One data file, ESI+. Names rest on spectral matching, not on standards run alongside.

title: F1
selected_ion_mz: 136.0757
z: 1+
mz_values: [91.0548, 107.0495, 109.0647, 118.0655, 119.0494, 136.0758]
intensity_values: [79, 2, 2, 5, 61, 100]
annotation: ["C7H7+", null, null, "C8H8N+", "C8H7O+", "precursor"]
Interpretation: Ion formula C8H10NO+; adduct and structure open. May be an in-source fragment. Estimated probability 1.00. Retention time: 4.2 min.

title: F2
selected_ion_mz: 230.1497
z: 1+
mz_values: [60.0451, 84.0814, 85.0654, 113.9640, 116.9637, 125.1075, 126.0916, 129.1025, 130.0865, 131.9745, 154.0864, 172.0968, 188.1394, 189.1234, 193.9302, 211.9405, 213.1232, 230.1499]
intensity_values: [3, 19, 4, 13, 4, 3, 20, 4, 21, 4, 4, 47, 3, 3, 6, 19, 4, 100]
annotation: ["C2H6NO+", "C5H10N+", "C5H9O+", null, null, "C7H13N2+", "C7H12NO+", "C6H13N2O+", "C6H12NO2+", null, "C8H12NO2+", "C8H14NO3+", "C8H18N3O2+", "C8H17N2O3+", null, null, "C10H17N2O3+", "precursor"]
Interpretation: Ion C10H20N3O3+, likely [M+H]+ of C10H19N3O3; structure open. Class: Carboxylic acids and derivatives. Estimated probability 0.82. Retention time: 3.8 min.
Chance of each structure for C10H19N3O3 [M+H]+: 15% CC(=N)NCCCCC(NC(C)=O)C(=O)O (in silico); 85% something else

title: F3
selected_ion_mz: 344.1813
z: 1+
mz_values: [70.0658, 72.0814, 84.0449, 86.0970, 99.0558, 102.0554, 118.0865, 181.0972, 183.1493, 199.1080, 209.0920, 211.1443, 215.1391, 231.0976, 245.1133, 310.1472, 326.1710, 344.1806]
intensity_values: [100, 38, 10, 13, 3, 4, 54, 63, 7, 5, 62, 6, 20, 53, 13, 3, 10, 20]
annotation: ["C4H8N+", "C4H10N+", "C4H6NO+", "C5H12N+", null, null, "C5H12NO2+", "C9H13N2O2+", "C10H19N2O+", "C9H15N2O3+", "C10H13N2O3+", "C11H19N2O2+", "C10H19N2O3+", "C9H15N2O5+", "C10H17N2O5+", null, "C15H24N3O5+", "precursor"]
Interpretation: Ion C15H26N3O6+, likely [M+H]+ of C15H25N3O6; structure open. Estimated probability 0.97. Retention time: 4.2 min.
Chance of each structure for C15H25N3O6 [M+H]+: 25% Glu-Pro-Val, CC(C)C(NC(=O)C1CCCN1C(=O)C(N)CCC(=O)O)C(=O)O; 12% Glu-Val-Pro, CC(C)C(NC(=O)C(N)CCC(=O)O)C(=O)N1CCCC1C(=O)O; 63% something else

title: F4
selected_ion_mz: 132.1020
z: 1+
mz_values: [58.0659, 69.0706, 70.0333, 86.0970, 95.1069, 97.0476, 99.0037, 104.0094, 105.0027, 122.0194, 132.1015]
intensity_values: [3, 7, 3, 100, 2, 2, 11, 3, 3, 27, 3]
annotation: [null, "C5H9+", null, "C5H12N+", null, null, null, null, null, null, "precursor"]
Interpretation: Ion C6H14NO2+, likely [M+H]+ of C6H13NO2; structure open. Class: Carboxylic acids and derivatives. Estimated probability 0.97. Retention time: 3.9 min.
Chance of each structure for C6H13NO2 [M+H]+: 30% Leucine, CC(C)CC(N)C(=O)O; 13% Isoleucine, CCC(C)C(N)C(=O)O; 3% Norleucine, CCCCC(N)C(=O)O; 54% something else

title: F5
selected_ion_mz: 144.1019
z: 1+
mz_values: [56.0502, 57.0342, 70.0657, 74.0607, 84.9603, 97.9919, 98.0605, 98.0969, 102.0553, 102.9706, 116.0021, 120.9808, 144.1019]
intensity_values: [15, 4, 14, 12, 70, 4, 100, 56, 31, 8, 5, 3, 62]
annotation: ["C3H6N+", null, "C4H8N+", "C3H8NO+", null, null, "C5H8NO+", "C6H12N+", "C4H8NO2+", null, null, null, "precursor"]
Interpretation: Ion formula C7H14NO2+; adduct and structure open. Class: Carboxylic acids and derivatives. Estimated probability 0.99. Retention time: 3.9 min.

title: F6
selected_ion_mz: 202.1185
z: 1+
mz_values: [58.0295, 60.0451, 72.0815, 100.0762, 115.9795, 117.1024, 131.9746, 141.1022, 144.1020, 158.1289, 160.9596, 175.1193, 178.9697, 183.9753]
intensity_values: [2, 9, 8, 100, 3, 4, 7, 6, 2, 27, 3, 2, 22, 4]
annotation: [null, "C2H6NO+", "C4H10N+", "C5H10NO+", null, null, null, "C7H13N2O+", null, "C7H16N3O+", null, null, null, null]
Interpretation: Ion formula C8H16N3O3+; adduct and structure open. Estimated probability 0.95. Retention time: 3.8 min.

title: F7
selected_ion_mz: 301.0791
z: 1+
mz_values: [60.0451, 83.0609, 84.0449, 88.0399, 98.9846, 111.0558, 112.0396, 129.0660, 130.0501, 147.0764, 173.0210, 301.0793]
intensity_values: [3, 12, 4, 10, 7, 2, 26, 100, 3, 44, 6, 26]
annotation: [null, "C4H7N2+", null, "C3H6NO2+", "H4O4P+", null, "C5H6NO2+", "C5H9N2O2+", null, "C5H11N2O3+", "C3H10O6P+", "precursor"]
Interpretation: Ion formula C8H18N2O8P+; adduct and structure open. This ion alone may not settle the call. Estimated probability 0.96. Retention time: 3.7 min.

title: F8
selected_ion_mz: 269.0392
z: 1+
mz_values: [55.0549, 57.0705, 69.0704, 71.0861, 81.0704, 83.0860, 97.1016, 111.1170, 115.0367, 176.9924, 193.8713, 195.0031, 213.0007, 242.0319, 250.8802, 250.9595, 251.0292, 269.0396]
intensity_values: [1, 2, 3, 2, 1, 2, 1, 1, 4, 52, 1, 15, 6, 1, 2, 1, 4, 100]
annotation: [null, null, "C5H9+", null, null, null, null, null, "C3H8NaO3+", "C3H7NaO5P+", null, "C3H9NaO6P+", null, null, null, null, "C6H13NaO7P+", "precursor"]
Interpretation: Ion C6H15NaO8P+, likely [M+Na]+ of C6H15O8P; structure open. Estimated probability 0.96. Retention time: 4.0 min.
Chance of each structure for C6H15O8P [M+Na]+: 51% glycero-3-phospho-(1'-glycerol), O=P(O)(OCC(O)CO)OCC(O)CO; 7% bis(1,3-dihydroxypropan-2-yl) hydrogen phosphate, O=P(O)(OC(CO)CO)OC(CO)CO; 4% O=P(O)(OCC(O)CO)OC(CO)CO; 38% something else

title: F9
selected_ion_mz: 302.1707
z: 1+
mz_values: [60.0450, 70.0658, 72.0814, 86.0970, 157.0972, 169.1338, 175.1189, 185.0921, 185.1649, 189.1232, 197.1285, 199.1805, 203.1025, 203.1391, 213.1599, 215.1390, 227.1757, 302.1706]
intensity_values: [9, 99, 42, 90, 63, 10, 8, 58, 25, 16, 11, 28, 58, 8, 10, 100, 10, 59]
annotation: ["C2H6NO+", "C4H8N+", "C4H10N+", "C5H12N+", "C7H13N2O2+", "C9H17N2O+", null, "C8H13N2O3+", "C10H21N2O+", "C8H17N2O3+", "C10H17N2O2+", "C11H23N2O+", "C8H15N2O4+", "C9H19N2O3+", "C11H21N2O2+", "C10H19N2O3+", "C12H23N2O2+", "precursor"]
Interpretation: Ion C13H24N3O5+, likely [M+H]+ of C13H23N3O5; structure open. Estimated probability 0.94. Retention time: 4.2 min.

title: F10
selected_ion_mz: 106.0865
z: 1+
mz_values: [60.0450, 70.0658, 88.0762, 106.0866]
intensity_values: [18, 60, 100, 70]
annotation: ["C2H6NO+", "C4H8N+", "C4H10NO+", "precursor"]
Interpretation: Ion formula C4H12NO2+; adduct and structure open. Class: Organonitrogen compounds. May be an in-source fragment. Estimated probability 1.00. Retention time: 3.8 min.

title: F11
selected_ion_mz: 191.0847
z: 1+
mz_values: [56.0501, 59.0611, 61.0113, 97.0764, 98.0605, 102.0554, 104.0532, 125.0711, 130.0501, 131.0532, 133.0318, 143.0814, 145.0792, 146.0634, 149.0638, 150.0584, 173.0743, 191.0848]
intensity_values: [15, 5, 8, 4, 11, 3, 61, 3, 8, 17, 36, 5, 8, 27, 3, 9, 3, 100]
annotation: ["C3H6N+", "C2H7N2+", "C2H5S+", "C5H9N2+", "C5H8NO+", "C4H8NO2+", "C4H10NS+", "C6H9N2O+", null, "C6H11OS+", "C5H9O2S+", "C6H11N2O2+", "C6H13N2S+", "C6H12NOS+", "C6H13O2S+", "C5H12NO2S+", "C7H13N2OS+", "precursor"]
Interpretation: Ion C7H15N2O2S+, likely [M+H]+ of C7H14N2O2S; structure open. Class: Carboxylic acids and derivatives. Estimated probability 0.75. Retention time: 4.2 min.
Chance of each structure for C7H14N2O2S [M+H]+: 20% 2-(1-aminoethylideneamino)-4-methylsulfanylbutanoic acid, CSCCC(N=C(C)N)C(=O)O; 80% something else

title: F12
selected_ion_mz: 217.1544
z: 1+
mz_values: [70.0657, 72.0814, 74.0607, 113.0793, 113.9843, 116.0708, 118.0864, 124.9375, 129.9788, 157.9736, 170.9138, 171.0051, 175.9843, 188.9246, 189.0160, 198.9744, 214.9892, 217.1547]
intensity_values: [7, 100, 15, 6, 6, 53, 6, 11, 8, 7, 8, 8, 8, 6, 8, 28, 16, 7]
annotation: ["C4H8N+", "C4H10N+", "C3H8NO+", null, null, "C5H10NO2+", "C5H12NO2+", null, null, null, null, null, null, null, null, null, null, "precursor"]
Interpretation: Ion C10H21N2O3+, likely [M+H]+ of C10H20N2O3; structure open. Class: Carboxylic acids and derivatives. Estimated probability 0.95. Retention time: 3.9 min.
Chance of each structure for C10H20N2O3 [M+H]+: 13% Valylvaline, CC(C)C(N)C(=O)NC(C(=O)O)C(C)C; 87% something else

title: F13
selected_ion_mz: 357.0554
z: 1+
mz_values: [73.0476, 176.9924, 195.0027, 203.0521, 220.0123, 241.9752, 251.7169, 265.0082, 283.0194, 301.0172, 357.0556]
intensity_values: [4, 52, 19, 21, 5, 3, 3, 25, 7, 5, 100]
annotation: [null, "C3H7NaO5P+", "C3H9NaO6P+", null, null, null, null, "C6H11NaO8P+", "C6H13NaO9P+", null, "precursor"]
Interpretation: Ion C9H19NaO11P+, likely [M+Na]+ of C9H19O11P; structure open. Estimated probability 0.97. Retention time: 3.9 min.
Chance of each structure for C9H19O11P [M+Na]+: 38% Glycerylphosphoinositol, O=P(O)(OCC(O)CO)OC1C(O)C(O)C(O)C(O)C1O; 5% O=P(O)(OC(CO)CO)OC1C(O)C(O)C(O)C(O)C1O (in silico); 4% O=P(O)(OCC(O)CO)OC1OC(CO)C(O)C(O)C1O; 53% something else

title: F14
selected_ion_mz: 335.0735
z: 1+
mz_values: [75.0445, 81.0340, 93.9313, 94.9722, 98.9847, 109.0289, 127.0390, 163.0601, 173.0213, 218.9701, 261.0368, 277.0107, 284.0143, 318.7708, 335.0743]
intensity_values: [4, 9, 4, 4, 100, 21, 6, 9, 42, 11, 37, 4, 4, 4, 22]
annotation: [null, "C5H5O+", null, null, "H4O4P+", "C6H5O2+", "C6H7O3+", "C6H11O5+", "C3H10O6P+", "C6H4O7P+", "C6H14O9P+", null, null, null, "precursor"]
Interpretation: Ion C9H20O11P+, likely [M+H]+ of C9H19O11P; structure open. Class: Glycerophospholipids. Estimated probability 0.98. Retention time: 4.0 min.
Chance of each structure for C9H19O11P [M+H]+: 39% Glycerylphosphoinositol, O=P(O)(OCC(O)CO)OC1C(O)C(O)C(O)C(O)C1O; 4% O=P(O)(OCC(O)CO)OC1OC(CO)C(O)C(O)C1O; 3% O=P(O)(OC(CO)CO)OC1C(O)C(O)C(O)C(O)C1O (in silico); 54% something else

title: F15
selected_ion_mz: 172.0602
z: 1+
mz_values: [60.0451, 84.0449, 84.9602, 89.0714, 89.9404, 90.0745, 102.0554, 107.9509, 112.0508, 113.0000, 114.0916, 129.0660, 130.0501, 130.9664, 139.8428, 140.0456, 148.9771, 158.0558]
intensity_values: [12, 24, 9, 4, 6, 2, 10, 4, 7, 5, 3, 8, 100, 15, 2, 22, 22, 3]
annotation: ["C2H6NO+", "C4H6NO+", null, null, null, null, "C4H8NO2+", null, null, null, null, null, "C5H8NO3+", null, null, null, null, null]
Interpretation: Ion formula C7H10NO4+; adduct and structure open. Class: Carboxylic acids and derivatives. May be an in-source fragment. Estimated probability 1.00. Retention time: 4.1 min.

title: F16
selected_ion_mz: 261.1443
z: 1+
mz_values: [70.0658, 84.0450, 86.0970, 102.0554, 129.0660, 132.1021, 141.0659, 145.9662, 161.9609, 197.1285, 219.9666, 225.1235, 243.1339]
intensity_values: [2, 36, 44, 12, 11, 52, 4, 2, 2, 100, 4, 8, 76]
annotation: [null, "C4H6NO+", "C5H12N+", "C4H8NO2+", "C5H9N2O2+", "C6H14NO2+", null, null, null, "C10H17N2O2+", null, "C11H17N2O3+", "C11H19N2O4+"]
Interpretation: Ion C11H21N2O5+, likely [M+H]+ of C11H20N2O5; structure open. Class: Carboxylic acids and derivatives. Estimated probability 0.95. Retention time: 4.2 min.
Chance of each structure for C11H20N2O5 [M+H]+: 50% Glu-Leu, CC(C)CC(NC(=O)C(N)CCC(=O)O)C(=O)O; 4% glutamylisoleucine, CCC(C)C(NC(=O)C(N)CCC(=O)O)C(=O)O; 46% something else

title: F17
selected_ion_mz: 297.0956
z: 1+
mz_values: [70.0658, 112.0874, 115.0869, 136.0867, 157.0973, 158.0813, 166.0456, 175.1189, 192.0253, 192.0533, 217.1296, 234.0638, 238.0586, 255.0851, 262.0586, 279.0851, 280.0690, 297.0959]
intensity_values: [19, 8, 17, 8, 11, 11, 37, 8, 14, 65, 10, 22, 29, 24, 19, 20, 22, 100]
annotation: ["C4H8N+", "C5H10N3+", "C5H11N2O+", "C7H10N3+", "C7H13N2O2+", "C7H12NO3+", null, "C6H15N4O2+", null, "C5H11N3O3P+", "C8H17N4O3+", "C7H13N3O4P+", "C6H13N3O5P+", "C6H16N4O5P+", "C8H13N3O5P+", "C8H16N4O5P+", null, "precursor"]
Interpretation: Ion C8H18N4O6P+, likely [M+H]+ of C8H17N4O6P; structure open. Class: Carboxylic acids and derivatives. Estimated probability 0.98. Retention time: 3.8 min.
Chance of each structure for C8H17N4O6P [M+H]+: 20% CC(=O)NC(CCCN=C(N)NP(=O)(O)O)C(=O)O (in silico); 80% something else

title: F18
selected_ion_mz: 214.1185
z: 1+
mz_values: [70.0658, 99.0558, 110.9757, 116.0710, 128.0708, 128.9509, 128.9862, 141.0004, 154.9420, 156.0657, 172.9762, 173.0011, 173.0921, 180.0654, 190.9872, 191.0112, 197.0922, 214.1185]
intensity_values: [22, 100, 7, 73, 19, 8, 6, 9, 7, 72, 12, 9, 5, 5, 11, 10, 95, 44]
annotation: ["C4H8N+", "C4H7N2O+", null, "C5H10NO2+", "C6H10NO2+", null, null, null, null, "C7H10NO3+", null, null, "C7H13N2O3+", null, null, null, "C9H13N2O3+", "precursor"]
Interpretation: Ion C9H16N3O3+, likely [M+H]+ of C9H15N3O3; structure open. Class: Carboxylic acids and derivatives. Estimated probability 0.96. Retention time: 3.7 min.

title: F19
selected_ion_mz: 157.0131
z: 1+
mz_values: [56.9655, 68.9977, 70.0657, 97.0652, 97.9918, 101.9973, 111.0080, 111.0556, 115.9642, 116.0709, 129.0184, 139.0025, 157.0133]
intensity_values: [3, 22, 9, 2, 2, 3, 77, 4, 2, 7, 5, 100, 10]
annotation: [null, "C3HO2+", null, null, null, null, "C5H3O3+", null, null, null, "C5H5O4+", null, "precursor"]
Interpretation: Ion formula C6H5O5+; adduct and structure open. May be an in-source fragment. Estimated probability 1.00. Retention time: 4.2 min.

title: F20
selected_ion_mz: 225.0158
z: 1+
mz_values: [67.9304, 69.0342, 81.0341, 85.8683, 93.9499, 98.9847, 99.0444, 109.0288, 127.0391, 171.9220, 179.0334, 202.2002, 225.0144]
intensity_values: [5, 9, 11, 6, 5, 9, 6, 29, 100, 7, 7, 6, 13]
annotation: [null, "C4H5O+", "C5H5O+", null, null, "H4O4P+", "C5H7O2+", "C6H5O2+", "C6H7O3+", null, null, null, "precursor"]
Interpretation: Ion formula C6H10O7P+; adduct and structure open. Estimated probability 1.00. Retention time: 3.9 min.

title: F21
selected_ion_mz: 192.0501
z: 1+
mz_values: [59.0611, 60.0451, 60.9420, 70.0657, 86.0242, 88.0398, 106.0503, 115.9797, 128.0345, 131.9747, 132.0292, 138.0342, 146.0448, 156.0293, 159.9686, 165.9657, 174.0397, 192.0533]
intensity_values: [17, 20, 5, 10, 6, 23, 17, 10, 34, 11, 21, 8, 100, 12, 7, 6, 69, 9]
annotation: [null, "C2H6NO+", null, "C4H8N+", "C3H4NO2+", "C3H6NO2+", "C3H8NO3+", null, "C5H6NO3+", null, "C4H6NO4+", null, "C5H8NO4+", "C6H6NO4+", null, null, "C6H8NO5+", null]
Interpretation: Ion formula C6H10NO6+; adduct and structure open. Class: Carboxylic acids and derivatives. Estimated probability 1.00. Retention time: 3.8 min.

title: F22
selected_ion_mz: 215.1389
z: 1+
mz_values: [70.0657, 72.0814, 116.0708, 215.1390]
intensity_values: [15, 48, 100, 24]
annotation: ["C4H8N+ pyrrolinium (proline/pyrrolidine immonium)", "C4H10N+ valine immonium", "C5H10NO2+", "precursor"]
Interpretation: [M+H]+ of Valylproline (C10H18N2O3); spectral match. C(C)(C)C(N)C(=O)N1CCCC1C(=O)O. Belongs to Organic acids and derivatives > Carboxylic acids and derivatives. Retention time: 4.2 min.

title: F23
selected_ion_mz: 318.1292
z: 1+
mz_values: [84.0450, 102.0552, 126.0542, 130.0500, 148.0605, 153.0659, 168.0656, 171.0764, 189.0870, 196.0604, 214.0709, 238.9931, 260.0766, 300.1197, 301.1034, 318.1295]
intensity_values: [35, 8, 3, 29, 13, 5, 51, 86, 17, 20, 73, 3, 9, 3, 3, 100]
annotation: ["C4H6NO+", "C4H8NO2+", null, "C5H8NO3+", "C5H10NO4+", "C7H9N2O2+", "C8H10NO3+", "C7H11N2O3+", "C7H13N2O4+", "C9H10NO4+", "C9H12NO5+", null, "C10H14NO7+", null, null, "precursor"]
Interpretation: Ion C12H20N3O7+, likely [M+H]+ of C12H19N3O7; structure open. Class: Carboxylic acids and derivatives. Estimated probability 0.92. Retention time: 4.0 min.

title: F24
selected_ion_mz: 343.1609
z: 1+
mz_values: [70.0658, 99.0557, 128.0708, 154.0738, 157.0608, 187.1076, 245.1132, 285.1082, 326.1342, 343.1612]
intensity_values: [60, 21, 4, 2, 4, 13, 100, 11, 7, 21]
annotation: ["C4H8N+", "C4H7N2O+", null, null, "C6H9N2O3+", "C8H15N2O3+", "C10H17N2O5+", "C12H17N2O6+", null, "precursor"]
Interpretation: Ion C14H23N4O6+, likely [M+H]+ of C14H22N4O6; structure open. Estimated probability 0.87. Retention time: 3.8 min.

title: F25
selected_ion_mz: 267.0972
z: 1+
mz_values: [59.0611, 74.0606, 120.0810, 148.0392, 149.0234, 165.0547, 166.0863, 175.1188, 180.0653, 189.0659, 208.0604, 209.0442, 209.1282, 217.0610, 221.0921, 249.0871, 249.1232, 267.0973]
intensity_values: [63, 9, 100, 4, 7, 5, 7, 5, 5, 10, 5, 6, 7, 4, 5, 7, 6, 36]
annotation: ["C2H7N2+", "C3H8NO+", "C8H10N+", "C8H6NO2+", "C8H5O3+", "C9H9O3+", "C9H12NO2+", null, "C9H10NO3+", "C10H9N2O2+", "C10H10NO4+", "C10H9O5+", null, "C11H9N2O3+", "C11H13N2O3+", "C12H13N2O4+", null, "precursor"]
Interpretation: Ion formula C12H15N2O5+; adduct and structure open. Estimated probability 0.98. Retention time: 4.2 min.

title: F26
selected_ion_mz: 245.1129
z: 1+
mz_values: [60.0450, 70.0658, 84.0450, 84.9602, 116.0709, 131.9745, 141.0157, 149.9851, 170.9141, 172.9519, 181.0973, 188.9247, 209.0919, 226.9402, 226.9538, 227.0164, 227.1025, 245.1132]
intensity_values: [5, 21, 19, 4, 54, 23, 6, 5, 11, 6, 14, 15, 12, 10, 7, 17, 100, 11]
annotation: ["C2H6NO+", "C4H8N+", "C4H6NO+", null, "C5H10NO2+", null, null, null, null, null, "C9H13N2O2+", null, "C10H13N2O3+", null, null, null, "C10H15N2O4+", "precursor"]
Interpretation: Ion C10H17N2O5+, likely [M+H]+ of C10H16N2O5; structure open. Class: Carboxylic acids and derivatives. Estimated probability 0.98. Retention time: 3.9 min.
Chance of each structure for C10H16N2O5 [M+H]+: 48% Glu-Pro, NC(CCC(=O)O)C(=O)N1CCCC1C(=O)O; 4% NC(CCC(=O)O)C(=O)N1CC(O)CC1C=O; 48% something else

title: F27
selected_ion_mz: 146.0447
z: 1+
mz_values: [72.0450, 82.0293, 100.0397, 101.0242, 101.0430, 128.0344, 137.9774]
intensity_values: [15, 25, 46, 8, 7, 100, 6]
annotation: ["C3H6NO+", "C4H4NO+", "C4H6NO2+", "C4H5O3+", null, "C5H6NO3+", null]
Interpretation: Ion formula C5H8NO4+; adduct and structure open. Estimated probability 1.00. Retention time: 4.1 min.
Chance of each structure for C5H7NO4 [M+H]+: 13% 2-iminopentanedioic acid, N=C(CCC(=O)O)C(=O)O; 87% something else

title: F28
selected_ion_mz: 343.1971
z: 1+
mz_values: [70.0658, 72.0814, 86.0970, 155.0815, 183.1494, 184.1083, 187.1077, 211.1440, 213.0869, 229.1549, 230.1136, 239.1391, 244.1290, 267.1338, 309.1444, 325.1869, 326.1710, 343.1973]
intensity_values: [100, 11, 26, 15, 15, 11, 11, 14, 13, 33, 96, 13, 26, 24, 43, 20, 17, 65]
annotation: ["C4H8N+", "C4H10N+", "C5H12N+", "C7H11N2O2+", "C10H19N2O+", "C8H14N3O2+", "C8H15N2O3+", "C11H19N2O2+", "C9H13N2O4+", "C11H21N2O3+", "C9H16N3O4+", "C12H19N2O3+", "C10H18N3O4+", "C13H19N2O4+", null, "C15H25N4O4+", "C15H24N3O5+", "precursor"]
Interpretation: Ion C15H27N4O5+, likely [M+H]+ of C15H26N4O5; structure open. Estimated probability 0.99. Retention time: 4.2 min.
Chance of each structure for C15H26N4O5 [M+H]+: 9% Asn-Pro-Ile, CCC(C)C(NC(=O)C1CCCN1C(=O)C(N)CC(N)=O)C(=O)O; 4% Asn-Pro-Leu, CC(C)CC(NC(=O)C1CCCN1C(=O)C(N)CC(N)=O)C(=O)O; 87% something else

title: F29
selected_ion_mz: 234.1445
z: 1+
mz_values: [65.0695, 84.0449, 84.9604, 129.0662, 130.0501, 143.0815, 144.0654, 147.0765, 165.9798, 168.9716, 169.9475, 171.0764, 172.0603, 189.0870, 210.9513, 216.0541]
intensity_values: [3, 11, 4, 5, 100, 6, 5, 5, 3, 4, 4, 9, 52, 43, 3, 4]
annotation: [null, "C4H6NO+", null, "C5H9N2O2+", "C5H8NO3+", "C6H11N2O2+", "C6H10NO3+", "C5H11N2O3+", null, null, null, "C7H11N2O3+", null, "C7H13N2O4+", null, null]
Interpretation: Ion formula C9H20N3O4+; adduct and structure open. Class: Carboxylic acids and derivatives. Estimated probability 1.00. Retention time: 4.1 min.

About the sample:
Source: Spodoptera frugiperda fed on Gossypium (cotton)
Instrument: Q Exactive
Preparation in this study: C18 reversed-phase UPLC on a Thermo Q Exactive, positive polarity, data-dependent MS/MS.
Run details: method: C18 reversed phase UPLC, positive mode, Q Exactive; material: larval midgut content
Project: Massive Cotton pos gutcontent faeces
MassIVE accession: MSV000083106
